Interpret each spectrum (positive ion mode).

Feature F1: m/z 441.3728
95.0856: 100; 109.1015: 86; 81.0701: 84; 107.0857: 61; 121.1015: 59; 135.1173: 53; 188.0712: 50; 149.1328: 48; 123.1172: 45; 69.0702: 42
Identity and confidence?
Level 4: C30H49O2+. tR 5.6 min.
Peaks: 69.0702 C5H9+ | 81.0701 C6H9+ | 95.0856 C7H11+ | 107.0857 C8H11+ | 109.1015 C8H13+ | 121.1015 C9H13+ | 123.1172 C9H15+ | 135.1173 C10H15+ | 149.1328 C11H17+

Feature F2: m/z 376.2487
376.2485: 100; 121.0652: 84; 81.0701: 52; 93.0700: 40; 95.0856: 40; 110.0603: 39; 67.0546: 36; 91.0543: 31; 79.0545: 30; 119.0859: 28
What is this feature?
Composition C22H34NO4+; not identified further. Confidence 0.99. tR 5.6 min.
Peaks: 67.0546 C5H7+ | 79.0545 C6H7+ | 81.0701 C6H9+ | 91.0543 C7H7+ | 93.0700 C7H9+ | 95.0856 C7H11+ | 110.0603 C6H8NO+ | 119.0859 C9H11+ | 121.0652 C8H9O+ | 376.2485 precursor

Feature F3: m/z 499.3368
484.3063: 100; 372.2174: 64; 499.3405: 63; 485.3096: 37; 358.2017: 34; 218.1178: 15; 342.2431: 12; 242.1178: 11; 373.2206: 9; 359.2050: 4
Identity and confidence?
No confident match or formula. tR 5.6 min.

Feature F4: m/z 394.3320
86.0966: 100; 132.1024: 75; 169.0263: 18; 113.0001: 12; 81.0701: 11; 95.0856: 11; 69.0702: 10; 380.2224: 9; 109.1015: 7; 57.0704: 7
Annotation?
Tentative: FA 18:2 amide of leucine (C24H43NO3, [M+H]+). tR 5.7 min.
Peaks: 57.0704 C4H9+ | 69.0702 C5H9+ | 81.0701 C6H9+ | 86.0966 C5H12N+ | 95.0856 C7H11+ | 109.1015 C8H13+ | 132.1024 C6H14NO2+

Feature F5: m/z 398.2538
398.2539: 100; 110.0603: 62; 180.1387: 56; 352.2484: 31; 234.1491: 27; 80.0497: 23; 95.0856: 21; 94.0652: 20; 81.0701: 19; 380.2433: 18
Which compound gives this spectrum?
Composition C21H36NO6+; not identified further. Confidence 0.97. tR 5.7 min.
Peaks: 80.0497 C5H6N+ | 81.0701 C6H9+ | 94.0652 C6H8N+ | 95.0856 C7H11+ | 110.0603 C6H8NO+ | 180.1387 C11H18NO+ | 234.1491 C14H20NO2+ | 352.2484 C20H34NO4+ (CH2O2 lost) | 380.2433 C21H34NO5+ (H2O lost) | 398.2539 precursor

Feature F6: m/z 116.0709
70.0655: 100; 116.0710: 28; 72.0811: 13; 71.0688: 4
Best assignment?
Composition C5H10NO2+; not identified further. Confidence 1.00. tR 5.7 min.
Peaks: 70.0655 C4H8N+ (CH2O2 lost) | 72.0811 C4H10N+ (CO2 lost) | 116.0710 precursor

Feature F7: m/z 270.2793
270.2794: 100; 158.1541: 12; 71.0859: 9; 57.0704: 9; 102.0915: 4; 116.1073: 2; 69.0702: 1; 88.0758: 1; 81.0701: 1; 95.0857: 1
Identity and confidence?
Composition C17H36NO+; not identified further. Confidence 1.00. tR 5.7 min.
Peaks: 57.0704 C4H9+ | 69.0702 C5H9+ | 71.0859 C5H11+ | 81.0701 C6H9+ | 88.0758 C4H10NO+ | 95.0857 C7H11+ | 102.0915 C5H12NO+ | 116.1073 C6H14NO+ | 158.1541 C9H20NO+ | 270.2794 precursor

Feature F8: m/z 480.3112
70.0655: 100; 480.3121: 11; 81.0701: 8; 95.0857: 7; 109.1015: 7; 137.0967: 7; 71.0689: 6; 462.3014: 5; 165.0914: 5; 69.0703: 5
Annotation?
Ion formula probably C30H42NO4+. Confidence 0.86. tR 5.7 min.
Peaks: 69.0703 C5H9+ | 70.0655 C4H8N+ | 81.0701 C6H9+ | 95.0857 C7H11+ | 109.1015 C8H13+ | 137.0967 C9H13O+ | 165.0914 C10H13O2+ | 462.3014 C30H40NO3+ (H2O lost) | 480.3121 precursor

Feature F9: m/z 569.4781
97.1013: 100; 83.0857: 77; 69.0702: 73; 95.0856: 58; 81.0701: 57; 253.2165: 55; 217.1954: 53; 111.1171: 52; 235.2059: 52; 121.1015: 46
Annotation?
Ion formula probably C34H65O6+. Confidence 0.85. tR 5.7 min.
Peaks: 69.0702 C5H9+ | 81.0701 C6H9+ | 83.0857 C6H11+ | 95.0856 C7H11+ | 97.1013 C7H13+ | 111.1171 C8H15+ | 121.1015 C9H13+ | 217.1954 C16H25+ | 235.2059 C16H27O+ | 253.2165 C16H29O2+

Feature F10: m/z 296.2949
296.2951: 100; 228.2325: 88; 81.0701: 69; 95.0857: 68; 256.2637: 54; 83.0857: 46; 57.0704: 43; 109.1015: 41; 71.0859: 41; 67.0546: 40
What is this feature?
Likely formula C19H37NO ([M+H]+, ion C19H38NO+). Confidence 0.75. tR 5.7 min.
Peaks: 57.0704 C4H9+ | 67.0546 C5H7+ | 71.0859 C5H11+ | 81.0701 C6H9+ | 83.0857 C6H11+ | 95.0857 C7H11+ | 109.1015 C8H13+ | 228.2325 C14H30NO+ (C5H8 lost) | 256.2637 C16H34NO+ (C3H4 lost) | 296.2951 precursor

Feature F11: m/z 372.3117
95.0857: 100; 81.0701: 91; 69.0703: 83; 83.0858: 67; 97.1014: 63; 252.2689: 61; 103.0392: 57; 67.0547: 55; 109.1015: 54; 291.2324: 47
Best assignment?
Composition C21H42NO4+; not identified further. Confidence 1.00. tR 5.8 min.
Peaks: 67.0547 C5H7+ | 69.0703 C5H9+ | 81.0701 C6H9+ | 83.0858 C6H11+ | 95.0857 C7H11+ | 97.1014 C7H13+ | 103.0392 C4H7O3+ | 109.1015 C8H13+ | 252.2689 C17H34N+ | 291.2324 C19H31O2+ (C2H11NO2 lost)

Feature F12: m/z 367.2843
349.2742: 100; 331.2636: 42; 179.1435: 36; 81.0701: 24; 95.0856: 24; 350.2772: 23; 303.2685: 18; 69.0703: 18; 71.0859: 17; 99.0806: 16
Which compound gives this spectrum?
The ion is best explained as C22H39O4+. tR 5.8 min.
Peaks: 69.0703 C5H9+ | 71.0859 C5H11+ | 81.0701 C6H9+ | 95.0856 C7H11+ | 99.0806 C6H11O+ | 179.1435 C12H19O+ | 303.2685 C21H35O+ (CH2O2 + H2O lost) | 331.2636 C22H35O2+ (2 H2O lost) | 349.2742 C22H37O3+ (H2O lost)

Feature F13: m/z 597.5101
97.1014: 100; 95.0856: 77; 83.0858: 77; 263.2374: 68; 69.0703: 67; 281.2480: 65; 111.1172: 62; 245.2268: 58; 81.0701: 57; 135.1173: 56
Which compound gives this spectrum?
Composition C36H69O6+; not identified further. Confidence 0.99. tR 5.9 min.
Peaks: 69.0703 C5H9+ | 81.0701 C6H9+ | 83.0858 C6H11+ | 95.0856 C7H11+ | 97.1014 C7H13+ | 111.1172 C8H15+ | 135.1173 C10H15+ | 245.2268 C18H29+ | 263.2374 C18H31O+ | 281.2480 C18H33O2+

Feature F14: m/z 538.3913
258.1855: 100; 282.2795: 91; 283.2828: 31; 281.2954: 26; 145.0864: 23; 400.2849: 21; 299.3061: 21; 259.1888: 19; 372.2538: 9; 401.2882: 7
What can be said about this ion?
Unknown. tR 5.9 min.

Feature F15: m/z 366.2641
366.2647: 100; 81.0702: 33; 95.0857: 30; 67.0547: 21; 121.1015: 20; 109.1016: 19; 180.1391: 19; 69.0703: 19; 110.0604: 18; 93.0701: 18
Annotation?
Composition C21H36NO4+; not identified further. Confidence 0.99. tR 5.9 min.
Peaks: 67.0547 C5H7+ | 69.0703 C5H9+ | 81.0702 C6H9+ | 93.0701 C7H9+ | 95.0857 C7H11+ | 109.1016 C8H13+ | 110.0604 C6H8NO+ | 121.1015 C9H13+ | 180.1391 C11H18NO+ | 366.2647 precursor

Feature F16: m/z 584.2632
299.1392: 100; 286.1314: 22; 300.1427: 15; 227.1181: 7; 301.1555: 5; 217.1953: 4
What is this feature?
Not annotated. tR 6.0 min.

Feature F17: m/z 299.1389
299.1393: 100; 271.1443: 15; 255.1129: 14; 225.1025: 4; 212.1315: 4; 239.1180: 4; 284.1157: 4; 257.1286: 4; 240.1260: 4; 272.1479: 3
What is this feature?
Ion formula probably C17H19N2O3+. Confidence 0.52. Co-elutes with F16, which gives this ion as a fragment: possibly formed in the source. tR 6.0 min.
Peaks: 212.1315 C14H16N2+• | 225.1025 C14H13N2O+ (C3H6O2 lost) | 239.1180 C15H15N2O+ (C2H4O2 lost) | 240.1260 C15H16N2O+• | 255.1129 C15H15N2O2+ (C2H4O lost) | 257.1286 C15H17N2O2+ (C2H2O lost) | 271.1443 C16H19N2O2+ (CO lost) | 284.1157 C16H16N2O3+• | 299.1393 precursor

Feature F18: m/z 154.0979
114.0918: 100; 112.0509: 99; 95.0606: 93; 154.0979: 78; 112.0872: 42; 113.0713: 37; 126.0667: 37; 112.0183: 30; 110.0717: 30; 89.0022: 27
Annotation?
Composition C7H12N3O+; not identified further. Confidence 1.00. tR 6.1 min.
Peaks: 95.0606 C5H7N2+ (C2H5NO lost) | 110.0717 C5H8N3+ (C2H4O lost) | 112.0509 C4H6N3O+ (C3H6 lost) | 112.0872 C5H10N3+ (C2H2O lost) | 113.0713 C5H9N2O+ (C2H3N lost) | 114.0918 C6H12NO+ (CN2 lost) | 126.0667 C5H8N3O+ (C2H4 lost) | 154.0979 precursor

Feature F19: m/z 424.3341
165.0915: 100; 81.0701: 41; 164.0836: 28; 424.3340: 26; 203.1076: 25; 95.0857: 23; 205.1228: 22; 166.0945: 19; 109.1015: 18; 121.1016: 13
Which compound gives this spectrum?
The ion is best explained as C29H44O2+. tR 6.1 min.
Peaks: 81.0701 C6H9+ | 95.0857 C7H11+ | 109.1015 C8H13+ | 121.1016 C9H13+ | 164.0836 C10H12O2+• | 165.0915 C10H13O2+ | 203.1076 C13H15O2+ | 205.1228 C13H17O2+ | 424.3340 precursor

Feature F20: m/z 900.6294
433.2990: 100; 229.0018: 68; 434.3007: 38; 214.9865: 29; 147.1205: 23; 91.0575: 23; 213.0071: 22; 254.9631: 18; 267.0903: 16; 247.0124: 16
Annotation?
Unassigned. tR 6.2 min.

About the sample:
Organism: Mus musculus
Acquired on: Q Exactive
Study design: Fecal samples from additional Ldlr-/- mice were collected over time to study how diet and intermittent hypoxia and hypercapnia affect the gut metabolome, especially microbial conjugated bile acids. The design is longitudinal with repeated fecal sampling per mouse.
Preparation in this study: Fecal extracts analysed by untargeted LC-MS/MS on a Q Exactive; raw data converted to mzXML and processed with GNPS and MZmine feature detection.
Material: feces
Data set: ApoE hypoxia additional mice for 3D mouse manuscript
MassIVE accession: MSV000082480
